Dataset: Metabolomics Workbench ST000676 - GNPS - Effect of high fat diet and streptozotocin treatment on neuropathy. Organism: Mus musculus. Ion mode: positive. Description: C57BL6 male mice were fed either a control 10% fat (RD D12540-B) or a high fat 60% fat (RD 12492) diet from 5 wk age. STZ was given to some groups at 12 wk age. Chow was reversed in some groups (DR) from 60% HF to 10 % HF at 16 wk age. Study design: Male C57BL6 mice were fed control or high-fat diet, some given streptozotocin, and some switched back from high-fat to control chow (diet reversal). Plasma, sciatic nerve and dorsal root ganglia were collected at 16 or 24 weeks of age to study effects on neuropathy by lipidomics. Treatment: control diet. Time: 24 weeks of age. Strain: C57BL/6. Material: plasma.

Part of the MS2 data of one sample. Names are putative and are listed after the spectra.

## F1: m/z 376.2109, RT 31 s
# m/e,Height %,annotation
105.0281,5,
106.0356,1,
115.0487,1,
123.0391,2,
128.9559,1,
135.0795,13,C9H11O+
145.0972,1,
149.0185,4,
150.0233,3,
161.0918,2,
173.0928,3,
191.1056,29,C12H15O2+
209.1165,33,C12H17O3+
228.9994,1,
232.9684,1,
239.1332,2,
247.0095,2,
271.0955,3,
272.1228,1,
272.1589,6,
281.1964,1,
294.1924,1,
316.0997,1,
316.1292,1,
323.1890,1,
323.2144,1,
329.1729,1,
335.0876,2,
335.1237,2,
341.1680,3,
341.2274,3,
341.2620,3,
341.2946,4,
359.2068,2,
359.2450,1,
376.2137,100,C21H30NO5+ (precursor)
## F2: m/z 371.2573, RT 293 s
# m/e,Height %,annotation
59.0606,2,
95.0847,1,
105.0698,2,C8H9+
119.0840,2,
129.0535,3,C6H9O3+
131.0862,2,C10H11+
133.1008,2,
135.1160,2,
143.0815,2,
145.0990,2,
147.1143,5,
157.1022,3,
159.1159,8,C12H15+
161.1282,2,
171.1161,2,C13H15+
173.1307,2,
175.1476,2,
185.1317,2,
199.1463,3,C15H19+
205.1248,1,
211.1486,3,C16H19+
213.1593,2,
225.1612,2,
239.1766,3,
251.1763,2,
253.1934,13,C19H25+
254.2007,10,
268.9796,2,
271.2053,6,C19H27O+
307.2417,7,C23H31+
317.2220,2,
325.2589,4,
335.2332,5,
341.2530,2,
353.2480,55,C24H33O2+
371.2587,100,C24H35O3+ (precursor)
## F3: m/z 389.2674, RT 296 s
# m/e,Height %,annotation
81.0718,2,
105.0695,4,C8H9+
111.0906,2,
119.0861,2,C9H11+
129.0548,2,
131.0837,3,
133.1006,6,C10H13+
135.1166,2,C10H15+
145.1019,4,C11H13+
147.1158,5,C11H15+
149.0215,3,
157.1002,4,C12H13+
159.1159,10,C12H15+
161.1324,2,C12H17+
171.1166,2,C13H15+
173.1304,3,
185.1317,2,C14H17+
197.1315,2,
199.1481,6,C15H19+
211.1441,2,
225.1624,2,C17H21+
239.1793,2,
253.1953,17,
254.2018,7,
271.2042,7,
293.2245,3,
307.2425,7,C23H31+
317.2348,3,
325.2534,4,C23H33O+
335.2377,12,C24H31O+
345.0208,3,
353.2478,56,C24H33O2+
371.2583,71,C24H35O3+
372.2407,2,
372.3179,6,
389.2685,100,C24H37O4+ (precursor)
## F4: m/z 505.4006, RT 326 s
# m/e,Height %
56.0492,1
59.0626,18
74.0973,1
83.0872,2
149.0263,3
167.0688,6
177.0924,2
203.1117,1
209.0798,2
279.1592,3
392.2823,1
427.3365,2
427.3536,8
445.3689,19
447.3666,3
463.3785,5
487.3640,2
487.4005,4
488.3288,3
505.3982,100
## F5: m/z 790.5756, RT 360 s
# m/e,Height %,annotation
184.0726,13,C5H15NO4P+
369.3508,12,C27H45+
404.3901,5,C27H50NO+
579.5274,1,
607.4701,2,
649.5071,4,
731.4632,2,
732.5569,17,
756.5494,1,
757.5660,1,
790.5718,100,C46H81NO7P+ (precursor)
## F6: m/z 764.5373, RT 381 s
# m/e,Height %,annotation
579.5360,100,C37H71O4+
623.5058,50,
764.5362,55,C40H79NO10P+ (precursor)
## F7: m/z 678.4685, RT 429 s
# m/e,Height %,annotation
493.2427,3,
537.5260,36,C35H69O3+
549.3077,8,
580.5436,7,
605.3721,13,
617.1788,2,
618.1837,11,
661.4384,100,C37H66KO7+
678.4767,14,C37H69KNO7+ (precursor)
## F8: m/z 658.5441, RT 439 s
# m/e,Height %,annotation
121.1020,1,
133.1021,1,
149.1341,1,
199.1460,1,
201.1612,2,
203.1839,1,
267.1974,2,
267.2115,3,C20H27+
269.2260,2,C20H29+
285.2208,5,C20H29O+
287.2372,4,C20H31O+
311.0337,1,
311.0453,1,
337.2749,37,C21H37O3+
339.2906,45,C21H39O3+
359.2612,6,
361.2784,4,
593.3821,4,
623.4249,2,
623.5071,15,C41H67O4+
641.4333,2,
641.5142,30,C41H69O5+
658.5428,100,C41H72NO5+ (precursor)
## F9: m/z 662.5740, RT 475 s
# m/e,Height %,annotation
83.0848,1,
107.0852,2,C8H11+
161.1327,1,
187.1468,2,C14H19+
247.2392,2,
265.2589,2,
271.2417,2,C20H31+
289.2547,3,
301.1429,4,
302.1444,4,
335.2437,1,
337.2751,15,
339.2887,37,C21H39O3+
363.2921,20,
365.3027,8,C23H41O3+
384.1406,1,
537.2804,2,
553.5094,1,
609.1746,1,
627.5389,34,
644.6084,3,
645.5222,11,
645.5538,26,
645.6068,1,
662.5741,100,C41H76NO5+ (precursor)
## F10: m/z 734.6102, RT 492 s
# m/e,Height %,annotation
184.0723,4,C5H15NO4P+
369.3513,12,C27H45+
593.5883,100,C39H77O3+
593.6379,2,
609.2606,5,
616.1791,29,
674.2074,3,
674.2368,7,
732.2736,3,
## F11: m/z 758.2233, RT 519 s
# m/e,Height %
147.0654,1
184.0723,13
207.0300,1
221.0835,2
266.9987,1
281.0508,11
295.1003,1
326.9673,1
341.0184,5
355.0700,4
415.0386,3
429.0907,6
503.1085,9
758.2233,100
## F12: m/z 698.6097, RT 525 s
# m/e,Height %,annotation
161.1309,3,
295.2278,3,
367.3358,3,
369.3522,100,C27H45+
563.4822,3,
645.5629,5,C45H73O2+
663.5757,12,
681.5776,2,
698.6089,58,C45H80NO4+ (precursor)
## F13: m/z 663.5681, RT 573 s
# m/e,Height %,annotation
161.1316,3,
243.2088,2,
277.2178,13,C18H29O2+
295.2265,28,C18H31O3+
369.3505,100,C27H45+
439.2095,4,
495.2676,17,
551.3290,16,
607.3941,25,
663.5682,50,C45H75O3+ (precursor)
## F14: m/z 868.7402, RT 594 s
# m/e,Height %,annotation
237.2206,1,
241.1963,1,
243.2099,1,
259.2071,1,
261.2203,2,C18H29O+
263.2366,1,
287.2342,1,
311.2577,2,C19H35O3+
337.2732,1,C21H37O3+
339.2896,1,
521.4566,1,
545.4564,1,
547.4734,9,
569.4573,4,C37H61O4+
571.4724,15,C37H63O4+
573.4889,26,C37H65O4+
575.5054,10,
595.4741,6,C39H63O4+
597.4885,22,C39H65O4+
599.4976,3,C39H67O4+
601.5211,1,C39H69O4+
623.5046,1,C41H67O4+
625.5143,1,
833.7040,2,C55H93O5+
851.7155,19,C55H95O6+
865.9609,1,
868.7400,100,C55H98NO6+ (precursor)
## F15: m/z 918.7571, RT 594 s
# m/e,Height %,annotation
269.2245,1,
287.2367,1,
293.2272,2,C22H29+
311.2443,5,
337.2734,3,C21H37O3+
339.2888,1,
571.4709,2,C37H63O4+
573.4880,43,C37H65O4+
597.4890,15,C39H65O4+
599.5059,10,
619.4679,2,C41H63O4+
621.4896,15,C41H65O4+
623.5043,6,C41H67O4+
625.5135,2,C41H69O4+
647.5044,16,C43H67O4+
883.7175,2,C59H95O5+
901.7322,18,C59H97O6+
915.8110,3,
918.7549,100,C59H100NO6+ (precursor)
## F16: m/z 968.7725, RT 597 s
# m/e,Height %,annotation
201.1626,1,
203.1789,1,
267.2113,1,
269.2253,1,C20H29+
285.2217,1,
287.2356,1,
293.2269,1,
311.2373,1,C22H31O+
337.2740,3,C21H37O3+
339.2894,3,C21H39O3+
385.2744,1,
621.4874,3,C41H65O4+
623.5045,26,C41H67O4+
625.5190,1,C41H69O4+
647.5061,16,
649.5207,12,
669.4907,3,C45H65O4+
671.5051,5,C45H67O4+
933.7341,1,
951.7479,9,C63H99O6+
965.6770,1,
968.7723,100,C63H102NO6+ (precursor)
## F17: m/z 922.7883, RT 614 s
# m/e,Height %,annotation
201.1633,1,
203.1791,4,C15H23+
263.2365,2,
265.2530,2,
269.2262,5,C20H29+
285.2212,1,
287.2375,8,C20H31O+
313.2597,3,
337.2744,7,C21H37O3+
339.2896,8,C21H39O3+
549.4855,6,C35H65O4+
573.4892,2,
575.5047,19,
597.4875,1,
599.5044,9,C39H67O4+
601.5187,57,C39H69O4+
603.5349,15,C39H71O4+
623.5039,33,C41H67O4+
625.5193,31,C41H69O4+
627.5349,3,C41H71O4+
649.5203,15,C43H69O4+
651.5361,6,C43H71O4+
887.7513,5,C59H99O5+
905.7621,43,C59H101O6+
919.8440,4,
922.7867,100,C59H104NO6+ (precursor)
## F18: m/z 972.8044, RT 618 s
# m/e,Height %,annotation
203.1796,1,C15H23+
269.2270,1,C20H29+
271.2417,1,
287.2365,1,C20H31O+
295.2444,1,
311.2375,1,C22H31O+
313.2554,1,
339.2900,5,C21H39O3+
623.5085,2,
625.5195,17,C41H69O4+
627.5350,16,C41H71O4+
629.5511,1,
647.5059,1,C43H67O4+
649.5204,10,C43H69O4+
651.5360,13,
653.5482,1,
673.5170,6,C45H69O4+
675.5394,1,
699.5349,2,C47H71O4+
904.7411,1,C58H98NO6+
937.7643,1,C63H101O5+
955.7768,9,C63H103O6+
969.6978,1,
972.8037,100,C63H106NO6+ (precursor)

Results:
F1 (376.2109): Composition C21H30NO5+; not identified further. Likely class: Benzene and substituted derivatives.
F2 (371.2573): Composition C24H35O3+; not identified further. Likely class: Steroids and steroid derivatives. (p = 1.00)
F3 (389.2674): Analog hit: 9-acetyl-17-hydroxy-10,14-dimethyl-20-oxahexacyclo[11.9.0.0<2,10>.0<4,9>.0<14, 19>.0<19,21>]docosane | CC(=O)C12CCCCC1CC1C3CC4OC45CC(O)CCC5(C)C3CCC12C | [M+H]+ | delta +1.9793 | +O -CH2. Formula C24H36O4, [M+H]+. The link is tentative.
F4 (505.4006): No confident match or formula.
F5 (790.5756): ether phosphatidylcholine; PC O-38:7; C46H80NO7P; [M+H]+.
F6 (764.5373): Composition C40H79NO10P+; not identified further. Likely class: Glycerophospholipids.
F7 (678.4685): Best formula C37H69NO7 as [M+K]+; not identified further.
F8 (658.5441): diacylglycerol; DG 38:6; C41H68O5; [M+NH4]+.
F9 (662.5740): Precursor ion composition C41H76NO5+; no structure assigned.
F10 (734.6102): Composition C41H85NO7P+; not identified further. Likely class: Glycerophospholipids. (p = 0.98)
F11 (758.2233): Unknown.
F12 (698.6097): Likely formula C45H76O4 ([M+NH4]+, ion C45H80NO4+). Likely class: Steroids and steroid derivatives.
F13 (663.5681): Likely formula C45H74O3 ([M+H]+, ion C45H75O3+). Likely class: Steroids and steroid derivatives.
F14 (868.7402): Composition C55H98NO6+; not identified further. Likely class: Glycerolipids. (p = 1.00)
F15 (918.7571): Composition C59H100NO6+; not identified further. Likely class: Glycerolipids. (p = 0.99)
F16 (968.7725): Composition C63H102NO6+; not identified further. Likely class: Glycerolipids. (p = 1.00)
F17 (922.7883): Composition C59H104NO6+; not identified further. Likely class: Glycerolipids. (p = 1.00)
F18 (972.8044): Composition C63H106NO6+; not identified further. Likely class: Glycerolipids.
